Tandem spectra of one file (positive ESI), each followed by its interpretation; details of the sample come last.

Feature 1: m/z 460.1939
strong (>30%): 180.0871 [C7H10N5O+ (piece *C1CNc2nc(N)[nH]c(=O)c2N1C)] 194.1010 313.1414
medium (5-30%): 110.0698 [C5H8N3+] 120.0357 130.0860 [C6H12NO2+] 145.0617 151.0626 152.0545 153.0637 166.0651 [C12H8N+] 181.0836 209.0914 [C10H13N2O3+] 314.1460 331.1509
weak (<5%): 103.0576 413.1703
Interpretation: 5-methyltetrahydrofolic acid, CN1c2c(nc(N)[nH]c2=O)NCC1CNc1ccc(C(=O)NC(CCC(=O)O)C(=O)O)cc1; C20H25N7O6, [M+H]+. No standard was run. Class: Pteridines and derivatives. Retention 2.5 min.
Chance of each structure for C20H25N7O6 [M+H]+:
- 5-methyltetrahydrofolic acid, CN1c2c(nc(N)[nH]c2=O)NCC1CNc1ccc(C(=O)NC(CCC(=O)O)C(=O)O)cc1: 0.92
- none of these: 0.08

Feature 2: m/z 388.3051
strong (>30%): 85.0281 [C4H5O2+] 144.1011 [C7H14NO2+]
medium (5-30%): 83.0507 83.0870 86.0339 93.0699 [C7H9+] 95.0853 [C7H11+] 103.0424 119.0904 145.0473 145.1021 195.0486 221.9715 272.9161
weak (<5%): 194.9464 218.9330 296.9940
Interpretation: Lipid: CAR 14:0;O (C21H41NO5, [M+H]+). Retention 5.9 min.

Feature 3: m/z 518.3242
strong (>30%): 184.0726
medium (5-30%): 86.0954 [C5H12N+] 104.1064 [C5H14NO+] 124.9983 [C2H6O4P+] 185.0756 311.2570 [C19H35O3+]
weak (<5%): 87.1037 108.0843 109.0901 113.0583 135.1206 173.1441 258.1076 335.2604 336.0151 500.3200 506.9025 518.3230 [precursor]
Interpretation: Level 3: LPC 18:3 | C26H48NO7P | [M+H]+. Retention 6.1 min.

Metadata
Organism: Mus musculus
Acquired on: maXis
Sample: health: healthy; treatment: gavage of Taurocholic acid; method: C18 reverse phase, ESI positive, maXis Impact HD; extract: methanol-water (7:3); background: antibiotic treated (ampicillin, vancomycin, neomycin, metronidazole); material: esophagus
Study: Antibiotic Mice All Tissue
Tags: Antibiotics, Bile Acids, Mice tissue
Accession: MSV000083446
